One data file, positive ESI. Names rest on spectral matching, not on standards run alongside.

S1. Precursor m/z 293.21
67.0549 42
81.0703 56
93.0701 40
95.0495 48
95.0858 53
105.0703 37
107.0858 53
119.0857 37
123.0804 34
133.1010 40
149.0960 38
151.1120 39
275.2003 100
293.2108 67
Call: C18H32O5, seen as [M+H-2H2O]+: FA 18:2;O3. RT 4.9 min.
Assigned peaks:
  67.0549 C5H7+
  81.0703 C6H9+
  93.0701 C7H9+
  95.0495 C6H7O+
  95.0858 C7H11+
  105.0703 C8H9+
  107.0858 C8H11+
  119.0857 C9H11+
  123.0804 C8H11O+
  149.0960 C10H13O+
  151.1120 C10H15O+
  275.2003 C18H27O2+
  293.2108 precursor

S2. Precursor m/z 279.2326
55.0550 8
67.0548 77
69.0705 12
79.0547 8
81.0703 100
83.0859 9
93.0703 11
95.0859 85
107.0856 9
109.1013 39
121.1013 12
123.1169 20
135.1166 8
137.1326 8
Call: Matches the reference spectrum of FA 18:2;O: C18H32O3, ion [M+H-H2O]+. The places of the oxygens and of any double bond are not determined. RT 5.5 min.
Assigned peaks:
  55.0550 C4H7+
  67.0548 C5H7+
  69.0705 C5H9+
  79.0547 C6H7+
  81.0703 C6H9+
  83.0859 C6H11+
  93.0703 C7H9+
  95.0859 C7H11+
  107.0856 C8H11+
  109.1013 C8H13+
  123.1169 C9H15+
  137.1326 C10H17+

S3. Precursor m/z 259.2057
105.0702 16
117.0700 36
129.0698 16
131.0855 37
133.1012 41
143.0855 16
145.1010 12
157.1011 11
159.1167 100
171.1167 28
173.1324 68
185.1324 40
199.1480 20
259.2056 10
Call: Not annotated. RT 5.2 min.

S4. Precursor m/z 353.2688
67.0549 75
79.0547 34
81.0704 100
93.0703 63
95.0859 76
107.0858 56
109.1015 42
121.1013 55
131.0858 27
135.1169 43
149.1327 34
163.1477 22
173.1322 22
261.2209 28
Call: MG 18:3, C21H36O4, [M+H]+ (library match). RT 5.3 min.
Assigned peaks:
  67.0549 C5H7+
  79.0547 C6H7+
  81.0704 C6H9+
  93.0703 C7H9+
  95.0859 C7H11+
  107.0858 C8H11+
  109.1015 C8H13+
  131.0858 C10H11+
  149.1327 C11H17+
  163.1477 C12H19+
  173.1322 C13H17+
  261.2209 C18H29O+

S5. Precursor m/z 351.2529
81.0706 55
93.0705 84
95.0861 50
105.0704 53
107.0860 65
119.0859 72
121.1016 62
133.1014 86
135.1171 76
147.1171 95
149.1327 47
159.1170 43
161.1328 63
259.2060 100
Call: Unassigned. RT 4.9 min.

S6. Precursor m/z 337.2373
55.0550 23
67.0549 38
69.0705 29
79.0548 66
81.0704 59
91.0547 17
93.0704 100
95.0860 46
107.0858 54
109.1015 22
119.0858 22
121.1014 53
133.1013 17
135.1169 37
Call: [M+H-H2O]+ of Prostaglandin H1 (C20H34O5); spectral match. C(CCCC1C2CC(OO2)C1C=CC(O)CCCCC)CCC(=O)O. RT 5.1 min.
Assigned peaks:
  55.0550 C4H7+
  67.0549 C5H7+
  69.0705 C5H9+
  79.0548 C6H7+
  81.0704 C6H9+
  91.0547 C7H7+
  93.0704 C7H9+
  95.0860 C7H11+
  107.0858 C8H11+
  109.1015 C8H13+
  119.0858 C9H11+

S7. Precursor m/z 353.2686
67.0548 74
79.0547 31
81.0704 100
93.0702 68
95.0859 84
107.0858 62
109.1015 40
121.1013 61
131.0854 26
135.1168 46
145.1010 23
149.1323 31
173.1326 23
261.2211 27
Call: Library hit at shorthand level: MG 18:3 | C21H36O4 | [M+H]+. Double-bond position and branching are not determined. RT 5.2 min.
Assigned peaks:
  67.0548 C5H7+
  79.0547 C6H7+
  81.0704 C6H9+
  93.0702 C7H9+
  95.0859 C7H11+
  107.0858 C8H11+
  109.1015 C8H13+
  131.0854 C10H11+
  145.1010 C11H13+
  149.1323 C11H17+
  173.1326 C13H17+
  261.2211 C18H29O+

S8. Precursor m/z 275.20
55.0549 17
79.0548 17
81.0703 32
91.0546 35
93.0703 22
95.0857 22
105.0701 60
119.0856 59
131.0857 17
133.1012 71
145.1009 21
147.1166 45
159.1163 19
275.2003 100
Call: Unknown. RT 5.1 min.

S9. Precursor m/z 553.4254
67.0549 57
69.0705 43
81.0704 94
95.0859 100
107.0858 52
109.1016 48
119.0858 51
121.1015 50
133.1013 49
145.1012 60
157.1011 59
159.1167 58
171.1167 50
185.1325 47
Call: Unassigned. RT 5.3 min.

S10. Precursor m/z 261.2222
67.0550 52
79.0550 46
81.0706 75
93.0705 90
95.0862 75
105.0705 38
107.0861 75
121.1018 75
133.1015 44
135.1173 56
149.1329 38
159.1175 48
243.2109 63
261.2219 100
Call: C18H30O2, seen as [M+H-H2O]+: FA 18:3. RT 5.0 min.
Assigned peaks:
  67.0550 C5H7+
  79.0550 C6H7+
  81.0706 C6H9+
  93.0705 C7H9+
  95.0862 C7H11+
  105.0705 C8H9+
  107.0861 C8H11+
  149.1329 C11H17+
  159.1175 C12H15+
  243.2109 C18H27+
  261.2219 precursor

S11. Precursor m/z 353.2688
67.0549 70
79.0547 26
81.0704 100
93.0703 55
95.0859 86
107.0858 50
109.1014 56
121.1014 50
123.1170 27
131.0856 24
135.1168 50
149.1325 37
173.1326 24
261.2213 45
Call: Lipid MG 18:3 (C21H36O4, [M+H]+), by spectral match. RT 5.2 min.
Assigned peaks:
  67.0549 C5H7+
  79.0547 C6H7+
  81.0704 C6H9+
  93.0703 C7H9+
  95.0859 C7H11+
  107.0858 C8H11+
  109.1014 C8H13+
  123.1170 C9H15+
  131.0856 C10H11+
  149.1325 C11H17+
  173.1326 C13H17+
  261.2213 C18H29O+

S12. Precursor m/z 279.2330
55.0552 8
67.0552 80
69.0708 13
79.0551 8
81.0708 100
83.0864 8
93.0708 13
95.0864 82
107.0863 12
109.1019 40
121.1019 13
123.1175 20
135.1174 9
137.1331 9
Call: FA 18:2;O, C18H32O3, [M+H-H2O]+ (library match). RT 5.5 min.
Assigned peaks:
  55.0552 C4H7+
  67.0552 C5H7+
  69.0708 C5H9+
  79.0551 C6H7+
  81.0708 C6H9+
  83.0864 C6H11+
  93.0708 C7H9+
  95.0864 C7H11+
  107.0863 C8H11+
  109.1019 C8H13+
  123.1175 C9H15+
  137.1331 C10H17+

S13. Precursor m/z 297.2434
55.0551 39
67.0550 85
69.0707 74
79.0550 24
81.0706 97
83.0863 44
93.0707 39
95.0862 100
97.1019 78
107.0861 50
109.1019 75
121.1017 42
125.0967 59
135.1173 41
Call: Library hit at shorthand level: FA 18:2;O | C18H32O3 | [M+H]+. RT 5.0 min.
Assigned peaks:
  55.0551 C4H7+
  67.0550 C5H7+
  69.0707 C5H9+
  79.0550 C6H7+
  81.0706 C6H9+
  83.0863 C6H11+
  93.0707 C7H9+
  95.0862 C7H11+
  97.1019 C7H13+
  107.0861 C8H11+
  109.1019 C8H13+
  125.0967 C8H13O+

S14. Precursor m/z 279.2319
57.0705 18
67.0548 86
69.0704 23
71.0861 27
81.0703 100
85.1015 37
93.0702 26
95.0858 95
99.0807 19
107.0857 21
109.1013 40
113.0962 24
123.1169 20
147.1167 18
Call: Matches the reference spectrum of FA 18:2;O: C18H32O3, ion [M+H-H2O]+. Only the carbons, unsaturation and extra oxygens of the chain are known. RT 4.9 min.
Assigned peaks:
  57.0705 C4H9+
  67.0548 C5H7+
  69.0704 C5H9+
  71.0861 C5H11+
  81.0703 C6H9+
  85.1015 C6H13+
  93.0702 C7H9+
  95.0858 C7H11+
  99.0807 C6H11O+
  107.0857 C8H11+
  109.1013 C8H13+
  113.0962 C7H13O+
  123.1169 C9H15+
  147.1167 C11H15+

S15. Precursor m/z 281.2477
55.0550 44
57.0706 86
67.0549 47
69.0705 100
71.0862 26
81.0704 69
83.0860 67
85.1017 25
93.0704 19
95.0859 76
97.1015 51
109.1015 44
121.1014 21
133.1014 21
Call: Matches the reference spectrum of FA 18:2: C18H32O2, ion [M+H]+. The chain is known only by its carbons and double bonds. RT 5.2 min.
Assigned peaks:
  55.0550 C4H7+
  57.0706 C4H9+
  67.0549 C5H7+
  69.0705 C5H9+
  71.0862 C5H11+
  81.0704 C6H9+
  83.0860 C6H11+
  93.0704 C7H9+
  95.0859 C7H11+
  97.1015 C7H13+
  109.1015 C8H13+

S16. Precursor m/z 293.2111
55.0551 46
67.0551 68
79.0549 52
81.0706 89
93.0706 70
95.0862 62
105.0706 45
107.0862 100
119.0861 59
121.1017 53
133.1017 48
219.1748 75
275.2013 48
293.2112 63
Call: FA 18:3;O2, C18H30O4, [M+H-H2O]+ (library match). RT 5.4 min.
Assigned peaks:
  55.0551 C4H7+
  67.0551 C5H7+
  79.0549 C6H7+
  81.0706 C6H9+
  93.0706 C7H9+
  95.0862 C7H11+
  105.0706 C8H9+
  107.0862 C8H11+
  119.0861 C9H11+
  275.2013 C18H27O2+
  293.2112 precursor

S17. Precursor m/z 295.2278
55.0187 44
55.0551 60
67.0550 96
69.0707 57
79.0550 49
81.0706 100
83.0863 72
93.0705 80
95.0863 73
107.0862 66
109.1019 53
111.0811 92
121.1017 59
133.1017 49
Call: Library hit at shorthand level: FA 18:3;O | C18H30O3 | [M+H]+. RT 4.9 min.
Assigned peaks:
  55.0551 C4H7+
  67.0550 C5H7+
  69.0707 C5H9+
  79.0550 C6H7+
  81.0706 C6H9+
  83.0863 C6H11+
  93.0705 C7H9+
  95.0863 C7H11+
  107.0862 C8H11+
  109.1019 C8H13+

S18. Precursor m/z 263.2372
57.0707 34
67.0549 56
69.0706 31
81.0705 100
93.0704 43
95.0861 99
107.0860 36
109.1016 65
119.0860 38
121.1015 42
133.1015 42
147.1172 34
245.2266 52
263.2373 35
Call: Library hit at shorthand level: FA 18:2 | C18H32O2 | [M+H-H2O]+. The chain is known only by its carbons and double bonds. RT 5.4 min.
Assigned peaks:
  57.0707 C4H9+
  67.0549 C5H7+
  69.0706 C5H9+
  81.0705 C6H9+
  93.0704 C7H9+
  95.0861 C7H11+
  107.0860 C8H11+
  109.1016 C8H13+
  119.0860 C9H11+
  147.1172 C11H15+
  263.2373 precursor

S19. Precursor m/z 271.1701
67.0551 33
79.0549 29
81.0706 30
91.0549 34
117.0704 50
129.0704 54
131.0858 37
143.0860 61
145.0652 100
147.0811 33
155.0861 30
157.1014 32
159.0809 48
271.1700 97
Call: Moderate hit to Trenbolone, CC12C=CC3=C4CCC(=O)C=C4CCC3C1CCC2O; C18H22O2 as [M+H]+. The formula is firmer than the structure. RT 4.9 min.
Assigned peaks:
  67.0551 C5H7+
  79.0549 C6H7+
  81.0706 C6H9+
  91.0549 C7H7+
  117.0704 C9H9+
  129.0704 C10H9+
  131.0858 C10H11+
  143.0860 C11H11+
  145.0652 C10H9O+
  147.0811 C10H11O+
  155.0861 C12H11+
  157.1014 C12H13+
  159.0809 C11H11O+
  271.1700 precursor

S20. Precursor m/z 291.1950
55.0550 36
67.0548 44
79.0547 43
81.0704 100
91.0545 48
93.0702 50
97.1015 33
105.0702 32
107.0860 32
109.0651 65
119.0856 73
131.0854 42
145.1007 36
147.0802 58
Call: No annotation. RT 5.3 min.

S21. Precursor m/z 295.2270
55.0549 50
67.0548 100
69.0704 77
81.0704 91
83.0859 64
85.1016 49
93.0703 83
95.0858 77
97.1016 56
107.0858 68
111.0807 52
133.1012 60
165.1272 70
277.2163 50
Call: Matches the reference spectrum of FA 18:3;O: C18H30O3, ion [M+H]+. RT 5.0 min.
Assigned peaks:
  55.0549 C4H7+
  67.0548 C5H7+
  69.0704 C5H9+
  81.0704 C6H9+
  83.0859 C6H11+
  85.1016 C6H13+
  93.0703 C7H9+
  95.0858 C7H11+
  97.1016 C7H13+
  107.0858 C8H11+
  165.1272 C11H17O+
  277.2163 C18H29O2+

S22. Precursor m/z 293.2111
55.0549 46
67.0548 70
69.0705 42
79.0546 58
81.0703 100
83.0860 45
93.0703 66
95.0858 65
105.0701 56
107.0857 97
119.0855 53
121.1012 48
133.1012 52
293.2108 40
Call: [M+H-H2O]+ of FA 18:3;O2, C18H30O4; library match, given at the level the spectrum supports. The places of the oxygens and of any double bond are not determined. RT 5.4 min.
Assigned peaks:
  55.0549 C4H7+
  67.0548 C5H7+
  69.0705 C5H9+
  79.0546 C6H7+
  81.0703 C6H9+
  83.0860 C6H11+
  93.0703 C7H9+
  95.0858 C7H11+
  105.0701 C8H9+
  107.0857 C8H11+
  119.0855 C9H11+
  293.2108 precursor

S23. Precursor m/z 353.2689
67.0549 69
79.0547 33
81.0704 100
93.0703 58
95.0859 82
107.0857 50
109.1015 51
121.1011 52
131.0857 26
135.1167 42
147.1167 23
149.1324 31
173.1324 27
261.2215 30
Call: [M+H]+ of MG 18:3, C21H36O4; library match, given at the level the spectrum supports. The chain is known only by its carbons and double bonds. RT 5.1 min.
Assigned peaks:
  67.0549 C5H7+
  79.0547 C6H7+
  81.0704 C6H9+
  93.0703 C7H9+
  95.0859 C7H11+
  107.0857 C8H11+
  109.1015 C8H13+
  131.0857 C10H11+
  147.1167 C11H15+
  149.1324 C11H17+
  173.1324 C13H17+
  261.2215 C18H29O+

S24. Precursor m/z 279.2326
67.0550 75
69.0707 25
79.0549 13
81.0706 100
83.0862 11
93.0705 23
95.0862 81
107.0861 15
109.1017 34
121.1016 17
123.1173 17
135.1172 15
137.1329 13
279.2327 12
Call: Lipid FA 18:2;O (C18H32O3, [M+H-H2O]+), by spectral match. Only the carbons, unsaturation and extra oxygens of the chain are known. RT 5.0 min.
Assigned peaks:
  67.0550 C5H7+
  69.0707 C5H9+
  79.0549 C6H7+
  81.0706 C6H9+
  83.0862 C6H11+
  93.0705 C7H9+
  95.0862 C7H11+
  107.0861 C8H11+
  109.1017 C8H13+
  123.1173 C9H15+
  137.1329 C10H17+
  279.2327 precursor

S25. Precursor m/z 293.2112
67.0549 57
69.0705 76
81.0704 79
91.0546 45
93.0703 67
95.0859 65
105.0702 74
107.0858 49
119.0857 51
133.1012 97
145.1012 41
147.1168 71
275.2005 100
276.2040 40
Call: Lipid FA 18:2;O3 (C18H32O5, [M+H-2H2O]+), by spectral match. Only the carbons, unsaturation and extra oxygens of the chain are known. RT 5.1 min.
Assigned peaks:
  67.0549 C5H7+
  69.0705 C5H9+
  81.0704 C6H9+
  91.0546 C7H7+
  93.0703 C7H9+
  95.0859 C7H11+
  105.0702 C8H9+
  107.0858 C8H11+
  119.0857 C9H11+
  145.1012 C11H13+
  147.1168 C11H15+
  275.2005 C18H27O2+

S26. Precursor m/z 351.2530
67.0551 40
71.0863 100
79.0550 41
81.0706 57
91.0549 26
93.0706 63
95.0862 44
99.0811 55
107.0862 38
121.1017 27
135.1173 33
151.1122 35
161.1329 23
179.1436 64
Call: C21H34O4, [M+H]+: 10-Gingerol or an isomer (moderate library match). CCCCCCCCCC(O)CC(=O)CCc1ccc(O)c(OC)c1 The spectrum does not place double bonds or branches. RT 5.4 min.
Assigned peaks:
  67.0551 C5H7+
  71.0863 C5H11+
  79.0550 C6H7+
  81.0706 C6H9+
  91.0549 C7H7+
  93.0706 C7H9+
  95.0862 C7H11+
  107.0862 C8H11+

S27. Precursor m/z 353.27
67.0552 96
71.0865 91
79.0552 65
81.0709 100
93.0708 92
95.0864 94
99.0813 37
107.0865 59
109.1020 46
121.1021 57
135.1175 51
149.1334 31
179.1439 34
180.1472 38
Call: C21H36O4, [M+H]+: MG 18:3 or an isomer (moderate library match). Double-bond position and branching are not determined. RT 5.4 min.
Assigned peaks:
  67.0552 C5H7+
  79.0552 C6H7+
  81.0709 C6H9+
  93.0708 C7H9+
  95.0864 C7H11+
  99.0813 C6H11O+
  107.0865 C8H11+
  109.1020 C8H13+
  149.1334 C11H17+

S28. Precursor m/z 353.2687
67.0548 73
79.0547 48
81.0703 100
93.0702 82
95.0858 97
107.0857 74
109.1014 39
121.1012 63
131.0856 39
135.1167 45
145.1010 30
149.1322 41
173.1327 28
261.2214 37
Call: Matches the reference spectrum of MG 18:3: C21H36O4, ion [M+H]+. RT 5.4 min.
Assigned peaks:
  67.0548 C5H7+
  79.0547 C6H7+
  81.0703 C6H9+
  93.0702 C7H9+
  95.0858 C7H11+
  107.0857 C8H11+
  109.1014 C8H13+
  131.0856 C10H11+
  145.1010 C11H13+
  149.1322 C11H17+
  173.1327 C13H17+
  261.2214 C18H29O+

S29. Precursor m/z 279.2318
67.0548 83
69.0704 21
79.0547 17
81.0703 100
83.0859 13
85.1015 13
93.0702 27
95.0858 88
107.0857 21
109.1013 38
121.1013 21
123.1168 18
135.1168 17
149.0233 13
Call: Lipid FA 18:2;O (C18H32O3, [M+H-H2O]+), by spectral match. The places of the oxygens and of any double bond are not determined. RT 5.0 min.
Assigned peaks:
  67.0548 C5H7+
  69.0704 C5H9+
  79.0547 C6H7+
  81.0703 C6H9+
  83.0859 C6H11+
  85.1015 C6H13+
  93.0702 C7H9+
  95.0858 C7H11+
  107.0857 C8H11+
  109.1013 C8H13+
  123.1168 C9H15+

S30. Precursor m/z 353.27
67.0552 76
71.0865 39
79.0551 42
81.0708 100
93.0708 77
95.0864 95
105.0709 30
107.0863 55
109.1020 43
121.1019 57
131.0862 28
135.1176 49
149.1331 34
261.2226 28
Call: Lipid MG 18:3 (C21H36O4, [M+H]+), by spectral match. The chain is known only by its carbons and double bonds. RT 5.5 min.
Assigned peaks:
  67.0552 C5H7+
  79.0551 C6H7+
  81.0708 C6H9+
  93.0708 C7H9+
  95.0864 C7H11+
  105.0709 C8H9+
  107.0863 C8H11+
  109.1020 C8H13+
  131.0862 C10H11+
  149.1331 C11H17+
  261.2226 C18H29O+

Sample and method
Organism or sample type: Euphorbiaceae
MS platform: Q-Exactive Plus
Preparation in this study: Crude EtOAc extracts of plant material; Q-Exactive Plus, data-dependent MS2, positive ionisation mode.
Extract: ethyl acetate
Method: Q-Exactive Plus, ddMS2, positive mode
Material: plant crude extract
Setting: New Caledonia
Project: New Caledonian Euphorbiaceae part1
Keywords: euphorbiaceae, new-caledonia
Accession: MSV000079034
